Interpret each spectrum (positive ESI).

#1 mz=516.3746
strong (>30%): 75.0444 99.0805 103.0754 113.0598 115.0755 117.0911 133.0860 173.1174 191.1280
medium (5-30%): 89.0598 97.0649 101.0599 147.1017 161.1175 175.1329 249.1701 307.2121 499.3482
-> Likely formula C24H50O10 ([M+NH4]+, ion C24H54NO10+). Retention time: 6.5 min.
Annotated peaks: 75.0444 C3H7O2+ | 89.0598 C4H9O2+ | 97.0649 C6H9O+ | 99.0805 C6H11O+ | 101.0599 C5H9O2+ | 103.0754 C5H11O2+ | 113.0598 C6H9O2+ | 115.0755 C6H11O2+ | 117.0911 C6H13O2+ | 147.1017 C7H15O3+ | 161.1175 C8H17O3+ | 173.1174 C9H17O3+ | 175.1329 C9H19O3+ | 191.1280 C9H19O4+ | 249.1701 C12H25O5+ | 499.3482 C24H51O10+ (loss of NH3)

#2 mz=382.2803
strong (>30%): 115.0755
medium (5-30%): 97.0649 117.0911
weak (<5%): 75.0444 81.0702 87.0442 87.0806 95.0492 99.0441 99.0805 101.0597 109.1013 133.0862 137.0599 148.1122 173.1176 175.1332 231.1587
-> Likely formula C18H36O7 ([M+NH4]+, ion C18H40NO7+). Likely class: Organooxygen compounds. Retention time: 6.5 min.
Annotated peaks: 97.0649 C6H9O+ | 115.0755 C6H11O2+ | 117.0911 C6H13O2+ | 173.1176 C9H17O3+
Structure candidates for C18H36O7 [M+NH4]+, most likely first: CC(O)COC(C)COC(C)COC(C)COC(C)COCC1CO1 (in silico) (7%) | CC(O)COC(C)COCC(C)OCC(C)OCC1COC(C)(C)O1 (4%) | CC(=O)COCC(C)OCC(C)OCC(C)OCC(C)OCC(C)O (in silico) (3%) | other (86%)

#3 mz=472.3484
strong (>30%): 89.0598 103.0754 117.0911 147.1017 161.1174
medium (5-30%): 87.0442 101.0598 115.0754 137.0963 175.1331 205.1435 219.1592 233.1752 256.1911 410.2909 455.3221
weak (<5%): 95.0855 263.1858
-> Likely formula C22H46O9 ([M+NH4]+, ion C22H50NO9+). Retention time: 6.5 min.
Annotated peaks: 87.0442 C4H7O2+ | 89.0598 C4H9O2+ | 95.0855 C7H11+ | 101.0598 C5H9O2+ | 103.0754 C5H11O2+ | 115.0754 C6H11O2+ | 117.0911 C6H13O2+ | 137.0963 C9H13O+ | 147.1017 C7H15O3+ | 161.1174 C8H17O3+ | 175.1331 C9H19O3+ | 205.1435 C10H21O4+ | 219.1592 C11H23O4+ | 233.1752 C12H25O4+ | 256.1911 C14H26NO3+ | 455.3221 C22H47O9+ (loss of NH3)
Structure candidates for C22H46O9 [M+NH4]+, most likely first: OCCCOCCCOCCCOCCCOCCCOCCCOCCOCCO (in silico) (9%) | CC(CO)OCC(C)OCC(C)OCC(C)OCC(C)OCC(C)OCCOCCO (in silico) (3%) | other (88%)

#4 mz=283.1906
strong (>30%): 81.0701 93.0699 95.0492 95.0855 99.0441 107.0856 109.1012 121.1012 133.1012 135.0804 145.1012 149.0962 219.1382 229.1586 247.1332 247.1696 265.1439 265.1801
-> Ion formula C16H27O4+; adduct and structure open. Retention time: 6.5 min.
Annotated peaks: 81.0701 C6H9+ | 93.0699 C7H9+ (loss of C9H18O4) | 95.0492 C6H7O+ (loss of C10H20O3) | 95.0855 C7H11+ (loss of C9H16O4) | 99.0441 C5H7O2+ (loss of C11H20O2) | 107.0856 C8H11+ (loss of C8H16O4) | 109.1012 C8H13+ (loss of C8H14O4) | 135.0804 C9H11O+ (loss of C7H16O3) | 145.1012 C11H13+ (loss of C5H14O4) | 149.0962 C10H13O+ (loss of C6H14O3) | 219.1382 C14H19O2+ (loss of C2H8O2) | 229.1586 C16H21O+ (loss of 3 H2O) | 247.1696 C16H23O2+ (loss of 2 H2O) | 265.1801 C16H25O3+ (loss of H2O)

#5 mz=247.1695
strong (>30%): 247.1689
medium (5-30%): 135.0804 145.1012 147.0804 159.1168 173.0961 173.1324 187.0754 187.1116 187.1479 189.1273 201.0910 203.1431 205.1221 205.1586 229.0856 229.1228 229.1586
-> Ion formula C16H23O2+; adduct and structure open. Retention time: 6.5 min.
Annotated peaks: 135.0804 C9H11O+ (loss of C7H12O) | 145.1012 C11H13+ (loss of C5H10O2) | 147.0804 C10H11O+ (loss of C6H12O) | 159.1168 C12H15+ (loss of C4H8O2) | 173.0961 C12H13O+ (loss of C4H10O) | 173.1324 C13H17+ (loss of C3H6O2) | 187.1116 C13H15O+ (loss of C3H8O) | 187.1479 C14H19+ (loss of C2H4O2) | 189.1273 C13H17O+ (loss of C3H6O) | 203.1431 C14H19O+ (loss of C2H4O) | 205.1221 C13H17O2+ (loss of C3H6) | 205.1586 C14H21O+ (loss of C2H2O) | 229.1586 C16H21O+ (loss of H2O) | 247.1689 C16H23O2+ (precursor)

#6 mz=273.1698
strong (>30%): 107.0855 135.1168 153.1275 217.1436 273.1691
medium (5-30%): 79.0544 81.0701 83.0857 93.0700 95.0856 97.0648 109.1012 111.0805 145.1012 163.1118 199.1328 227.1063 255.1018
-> Likely formula C14H24O5 ([M+H]+, ion C14H25O5+). Retention time: 6.5 min.
Annotated peaks: 79.0544 C6H7+ (loss of C8H18O5) | 81.0701 C6H9+ (loss of C8H16O5) | 83.0857 C6H11+ (loss of C8H14O5) | 93.0700 C7H9+ (loss of C7H16O5) | 95.0856 C7H11+ (loss of C7H14O5) | 97.0648 C6H9O+ (loss of C8H16O4) | 107.0855 C8H11+ (loss of C6H14O5) | 109.1012 C8H13+ (loss of C6H12O5) | 111.0805 C7H11O+ (loss of C7H14O4) | 135.1168 C10H15+ (loss of C4H10O5) | 145.1012 C11H13+ (loss of C3H12O5) | 153.1275 C10H17O+ (loss of C4H8O4) | 163.1118 C11H15O+ (loss of C3H10O4) | 199.1328 C11H19O3+ (loss of C3H6O2) | 217.1436 C11H21O4+ (loss of C3H4O) | 273.1691 C14H25O5+ (precursor)

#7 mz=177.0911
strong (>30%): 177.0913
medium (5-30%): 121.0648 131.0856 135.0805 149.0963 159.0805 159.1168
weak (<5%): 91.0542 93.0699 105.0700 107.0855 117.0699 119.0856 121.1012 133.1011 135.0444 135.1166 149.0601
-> Ion formula C11H13O2+; adduct and structure open. Retention time: 6.5 min.
Annotated peaks: 91.0542 C7H7+ (loss of C4H6O2) | 93.0699 C7H9+ (loss of C4H4O2) | 105.0700 C8H9+ (loss of C3H4O2) | 107.0855 C8H11+ (loss of C3H2O2) | 117.0699 C9H9+ (loss of C2H4O2) | 119.0856 C9H11+ (loss of C2H2O2) | 121.0648 C8H9O+ (loss of C3H4O) | 131.0856 C10H11+ (loss of CH2O2) | 135.0444 C8H7O2+ (loss of C3H6) | 135.0805 C9H11O+ (loss of C2H2O) | 149.0601 C9H9O2+ (loss of C2H4) | 149.0963 C10H13O+ (loss of CO) | 159.0805 C11H11O+ (loss of H2O) | 177.0913 C11H13O2+ (precursor)

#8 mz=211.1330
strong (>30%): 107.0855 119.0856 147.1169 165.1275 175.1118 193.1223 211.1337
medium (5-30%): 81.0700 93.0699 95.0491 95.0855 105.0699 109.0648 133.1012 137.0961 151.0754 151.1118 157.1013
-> Ion formula C12H19O3+; adduct and structure open. Retention time: 6.6 min.
Annotated peaks: 81.0700 C6H9+ (loss of C6H10O3) | 93.0699 C7H9+ (loss of C5H10O3) | 95.0491 C6H7O+ (loss of C6H12O2) | 95.0855 C7H11+ (loss of C5H8O3) | 105.0699 C8H9+ (loss of C4H10O3) | 107.0855 C8H11+ (loss of C4H8O3) | 109.0648 C7H9O+ (loss of C5H10O2) | 119.0856 C9H11+ (loss of C3H8O3) | 137.0961 C9H13O+ (loss of C3H6O2) | 147.1169 C11H15+ (loss of CH2O2 + H2O) | 151.0754 C9H11O2+ (loss of C3H8O) | 151.1118 C10H15O+ (loss of C2H4O2) | 157.1013 C12H13+ (loss of 3 H2O) | 165.1275 C11H17O+ (loss of CH2O2) | 175.1118 C12H15O+ (loss of 2 H2O) | 193.1223 C12H17O2+ (loss of H2O) | 211.1337 C12H19O3+ (precursor)

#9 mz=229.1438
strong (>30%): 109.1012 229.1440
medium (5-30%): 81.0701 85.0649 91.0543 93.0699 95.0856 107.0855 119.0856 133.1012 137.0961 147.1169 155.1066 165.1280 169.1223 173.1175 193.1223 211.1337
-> Likely formula C12H20O4 ([M+H]+, ion C12H21O4+). Retention time: 6.6 min.
Annotated peaks: 81.0701 C6H9+ (loss of C6H12O4) | 85.0649 C5H9O+ (loss of C7H12O3) | 91.0543 C7H7+ (loss of C5H14O4) | 93.0699 C7H9+ (loss of C5H12O4) | 95.0856 C7H11+ (loss of C5H10O4) | 107.0855 C8H11+ (loss of C4H10O4) | 109.1012 C8H13+ (loss of C4H8O4) | 119.0856 C9H11+ (loss of C3H10O4) | 137.0961 C9H13O+ (loss of C3H8O3) | 147.1169 C11H15+ (loss of CH6O4) | 155.1066 C9H15O2+ (loss of C3H6O2) | 165.1280 C11H17O+ (loss of CH2O2 + H2O) | 169.1223 C10H17O2+ (loss of C2H4O2) | 173.1175 C9H17O3+ (loss of C3H4O) | 193.1223 C12H17O2+ (loss of 2 H2O) | 211.1337 C12H19O3+ (loss of H2O) | 229.1440 C12H21O4+ (precursor)

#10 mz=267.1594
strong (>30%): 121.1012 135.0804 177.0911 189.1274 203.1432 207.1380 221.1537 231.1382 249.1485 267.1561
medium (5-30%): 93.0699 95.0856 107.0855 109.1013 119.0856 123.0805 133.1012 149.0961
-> Unknown. Retention time: 6.6 min.

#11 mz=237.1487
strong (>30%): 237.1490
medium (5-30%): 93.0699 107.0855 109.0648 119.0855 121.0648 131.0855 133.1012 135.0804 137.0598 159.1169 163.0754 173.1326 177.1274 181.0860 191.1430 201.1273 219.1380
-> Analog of parthenolide (C=C1C(=O)OC2C1CCC(C)=CCCC1(C)OC21); mass difference -12.0000, -C. Ion C14H21O3+, neutral C14H20O3. Treat the relationship as a lead only. Retention time: 6.6 min.
Annotated peaks: 93.0699 C7H9+ (loss of C7H12O3) | 107.0855 C8H11+ (loss of C6H10O3) | 109.0648 C7H9O+ (loss of C7H12O2) | 119.0855 C9H11+ (loss of C5H10O3) | 121.0648 C8H9O+ (loss of C6H12O2) | 131.0855 C10H11+ (loss of C4H10O3) | 135.0804 C9H11O+ (loss of C5H10O2) | 137.0598 C8H9O2+ (loss of C6H12O) | 159.1169 C12H15+ (loss of C2H6O3) | 163.0754 C10H11O2+ (loss of C4H10O) | 173.1326 C13H17+ (loss of CH2O2 + H2O) | 177.1274 C12H17O+ (loss of C2H4O2) | 191.1430 C13H19O+ (loss of CH2O2) | 201.1273 C14H17O+ (loss of 2 H2O) | 219.1380 C14H19O2+ (loss of H2O) | 237.1490 C14H21O3+ (precursor)

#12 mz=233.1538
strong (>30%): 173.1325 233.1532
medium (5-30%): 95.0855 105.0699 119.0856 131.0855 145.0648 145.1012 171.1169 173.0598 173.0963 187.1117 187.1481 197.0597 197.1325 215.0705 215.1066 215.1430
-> Ion formula C15H21O2+; adduct and structure open. Retention time: 6.7 min.
Annotated peaks: 95.0855 C7H11+ (loss of C8H10O2) | 105.0699 C8H9+ (loss of C7H12O2) | 119.0856 C9H11+ (loss of C6H10O2) | 131.0855 C10H11+ (loss of C5H10O2) | 145.0648 C10H9O+ (loss of C5H12O) | 145.1012 C11H13+ (loss of C4H8O2) | 171.1169 C13H15+ (loss of C2H6O2) | 173.0963 C12H13O+ (loss of C3H8O) | 173.1325 C13H17+ (loss of C2H4O2) | 187.1117 C13H15O+ (loss of C2H6O) | 187.1481 C14H19+ (loss of CH2O2) | 197.1325 C15H17+ (loss of 2 H2O) | 215.1430 C15H19O+ (loss of H2O) | 233.1532 C15H21O2+ (precursor)

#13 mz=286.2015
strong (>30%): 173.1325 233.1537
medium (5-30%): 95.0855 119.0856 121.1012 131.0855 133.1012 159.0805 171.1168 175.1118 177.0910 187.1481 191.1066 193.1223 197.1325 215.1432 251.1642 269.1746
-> Ion formula C15H28NO4+; adduct and structure open. Retention time: 6.7 min.
Annotated peaks: 95.0855 C7H11+ (loss of C8H17NO4) | 119.0856 C9H11+ (loss of C6H17NO4) | 131.0855 C10H11+ (loss of C5H17NO4) | 171.1168 C13H15+ (loss of C2H13NO4) | 173.1325 C13H17+ (loss of C2H11NO4) | 175.1118 C12H15O+ (loss of C3H13NO3) | 187.1481 C14H19+ (loss of CH9NO4) | 191.1066 C12H15O2+ (loss of C3H13NO2) | 193.1223 C12H17O2+ (loss of C3H11NO2) | 197.1325 C15H17+ (loss of H11NO4) | 215.1432 C15H19O+ (loss of H9NO3) | 233.1537 C15H21O2+ (loss of 2 H2O + NH3) | 251.1642 C15H23O3+ (loss of H2O + NH3) | 269.1746 C15H25O4+ (loss of NH3)

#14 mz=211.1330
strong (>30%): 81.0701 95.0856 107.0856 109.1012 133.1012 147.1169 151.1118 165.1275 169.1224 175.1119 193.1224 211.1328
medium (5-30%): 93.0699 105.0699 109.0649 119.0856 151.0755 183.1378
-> Likely formula C12H18O3 ([M+H]+, ion C12H19O3+). Retention time: 6.7 min.
Annotated peaks: 81.0701 C6H9+ (loss of C6H10O3) | 93.0699 C7H9+ (loss of C5H10O3) | 95.0856 C7H11+ (loss of C5H8O3) | 105.0699 C8H9+ (loss of C4H10O3) | 107.0856 C8H11+ (loss of C4H8O3) | 109.0649 C7H9O+ (loss of C5H10O2) | 109.1012 C8H13+ (loss of C4H6O3) | 119.0856 C9H11+ (loss of C3H8O3) | 147.1169 C11H15+ (loss of CH2O2 + H2O) | 151.0755 C9H11O2+ (loss of C3H8O) | 151.1118 C10H15O+ (loss of C2H4O2) | 165.1275 C11H17O+ (loss of CH2O2) | 169.1224 C10H17O2+ (loss of C2H2O) | 175.1119 C12H15O+ (loss of 2 H2O) | 183.1378 C11H19O2+ (loss of CO) | 193.1224 C12H17O2+ (loss of H2O) | 211.1328 C12H19O3+ (precursor)

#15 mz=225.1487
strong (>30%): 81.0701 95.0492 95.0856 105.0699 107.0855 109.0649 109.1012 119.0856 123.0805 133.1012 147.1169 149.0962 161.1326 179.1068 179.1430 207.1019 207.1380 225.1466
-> Level 3: related to the [M+H]+ ion of Walleminone, C=C1CC(O)C(O)C(C)C(=O)CC2C1CC2(C)C, with -C2H4 (-28.0313 Da). Ion C13H21O3+, neutral C13H20O3. The formula is firmer than the structure. Retention time: 6.7 min.
Annotated peaks: 81.0701 C6H9+ (loss of C7H12O3) | 95.0492 C6H7O+ (loss of C7H14O2) | 95.0856 C7H11+ (loss of C6H10O3) | 105.0699 C8H9+ (loss of C5H12O3) | 107.0855 C8H11+ (loss of C5H10O3) | 109.0649 C7H9O+ (loss of C6H12O2) | 109.1012 C8H13+ (loss of C5H8O3) | 119.0856 C9H11+ (loss of C4H10O3) | 147.1169 C11H15+ (loss of C2H6O3) | 149.0962 C10H13O+ (loss of C3H8O2) | 161.1326 C12H17+ (loss of CH2O2 + H2O) | 179.1068 C11H15O2+ (loss of C2H6O) | 179.1430 C12H19O+ (loss of CH2O2) | 207.1380 C13H19O2+ (loss of H2O) | 225.1466 C13H21O3+ (precursor)

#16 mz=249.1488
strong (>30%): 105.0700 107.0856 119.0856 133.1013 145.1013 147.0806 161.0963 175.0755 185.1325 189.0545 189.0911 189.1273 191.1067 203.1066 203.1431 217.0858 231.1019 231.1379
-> Level 3: C15H20O3 | [M+H]+ | parthenolide or isomer | C=C1C(=O)OC2C1CCC(C)=CCCC1(C)OC21 Ambiguous: Damsin (C=C1C(=O)OC2C1CCC(C)C1CCC(=O)C12C) fits too. Retention time: 6.7 min.
Annotated peaks: 105.0700 C8H9+ (loss of C7H12O3) | 107.0856 C8H11+ (loss of C7H10O3) | 119.0856 C9H11+ (loss of C6H10O3) | 145.1013 C11H13+ (loss of C4H8O3) | 147.0806 C10H11O+ (loss of C5H10O2) | 161.0963 C11H13O+ (loss of C4H8O2) | 175.0755 C11H11O2+ (loss of C4H10O) | 185.1325 C14H17+ (loss of CH2O2 + H2O) | 189.0911 C12H13O2+ (loss of C3H8O) | 189.1273 C13H17O+ (loss of C2H4O2) | 191.1067 C12H15O2+ (loss of C3H6O) | 203.1066 C13H15O2+ (loss of C2H6O) | 203.1431 C14H19O+ (loss of CH2O2) | 231.1379 C15H19O2+ (loss of H2O)

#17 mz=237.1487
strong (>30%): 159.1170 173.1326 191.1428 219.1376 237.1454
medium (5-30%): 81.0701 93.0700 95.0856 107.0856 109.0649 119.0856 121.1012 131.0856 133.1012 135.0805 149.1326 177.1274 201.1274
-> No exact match. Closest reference: Damsin, C=C1C(=O)OC2C1CCC(C)C1CCC(=O)C12C ([M+H]+ 249.1485), shifted by -12.0000 (-C). So [M+H]+ of C14H20O3. Treat the relationship as a lead only. Retention time: 6.7 min.
Annotated peaks: 81.0701 C6H9+ (loss of C8H12O3) | 93.0700 C7H9+ (loss of C7H12O3) | 95.0856 C7H11+ (loss of C7H10O3) | 107.0856 C8H11+ (loss of C6H10O3) | 109.0649 C7H9O+ (loss of C7H12O2) | 119.0856 C9H11+ (loss of C5H10O3) | 131.0856 C10H11+ (loss of C4H10O3) | 135.0805 C9H11O+ (loss of C5H10O2) | 149.1326 C11H17+ (loss of C3H4O3) | 159.1170 C12H15+ (loss of C2H6O3) | 173.1326 C13H17+ (loss of CH2O2 + H2O) | 177.1274 C12H17O+ (loss of C2H4O2) | 191.1428 C13H19O+ (loss of CH2O2) | 201.1274 C14H17O+ (loss of 2 H2O) | 219.1376 C14H19O2+ (loss of H2O)

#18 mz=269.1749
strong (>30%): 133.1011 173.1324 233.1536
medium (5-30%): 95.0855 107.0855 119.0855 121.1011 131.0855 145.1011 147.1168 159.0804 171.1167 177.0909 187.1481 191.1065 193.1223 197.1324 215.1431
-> Likely formula C15H24O4 ([M+H]+, ion C15H25O4+). Retention time: 6.8 min.
Annotated peaks: 95.0855 C7H11+ (loss of C8H14O4) | 107.0855 C8H11+ (loss of C7H14O4) | 119.0855 C9H11+ (loss of C6H14O4) | 131.0855 C10H11+ (loss of C5H14O4) | 145.1011 C11H13+ (loss of C4H12O4) | 147.1168 C11H15+ (loss of C4H10O4) | 171.1167 C13H15+ (loss of C2H10O4) | 173.1324 C13H17+ (loss of C2H8O4) | 187.1481 C14H19+ (loss of CH6O4) | 191.1065 C12H15O2+ (loss of C3H10O2) | 193.1223 C12H17O2+ (loss of C3H8O2) | 197.1324 C15H17+ (loss of H8O4) | 215.1431 C15H19O+ (loss of 3 H2O) | 233.1536 C15H21O2+ (loss of 2 H2O)

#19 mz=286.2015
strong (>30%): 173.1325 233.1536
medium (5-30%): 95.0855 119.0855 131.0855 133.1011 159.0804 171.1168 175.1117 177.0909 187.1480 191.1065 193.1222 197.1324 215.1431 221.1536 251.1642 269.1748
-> Ion formula C15H28NO4+; adduct and structure open. Retention time: 6.8 min.
Annotated peaks: 95.0855 C7H11+ (loss of C8H17NO4) | 119.0855 C9H11+ (loss of C6H17NO4) | 131.0855 C10H11+ (loss of C5H17NO4) | 171.1168 C13H15+ (loss of C2H13NO4) | 173.1325 C13H17+ (loss of C2H11NO4) | 175.1117 C12H15O+ (loss of C3H13NO3) | 187.1480 C14H19+ (loss of CH9NO4) | 191.1065 C12H15O2+ (loss of C3H13NO2) | 193.1222 C12H17O2+ (loss of C3H11NO2) | 197.1324 C15H17+ (loss of H11NO4) | 215.1431 C15H19O+ (loss of H9NO3) | 221.1536 C14H21O2+ (loss of CH7NO2) | 233.1536 C15H21O2+ (loss of 2 H2O + NH3) | 251.1642 C15H23O3+ (loss of H2O + NH3) | 269.1748 C15H25O4+ (loss of NH3)

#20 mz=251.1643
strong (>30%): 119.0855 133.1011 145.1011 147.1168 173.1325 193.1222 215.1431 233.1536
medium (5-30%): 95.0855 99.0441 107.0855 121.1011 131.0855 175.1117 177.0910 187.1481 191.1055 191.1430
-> Not annotated. Retention time: 6.8 min.

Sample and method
Source given for the study: environmental samples
MS platform: Q Exactive
This injection: material: aerosol filter extract
Title: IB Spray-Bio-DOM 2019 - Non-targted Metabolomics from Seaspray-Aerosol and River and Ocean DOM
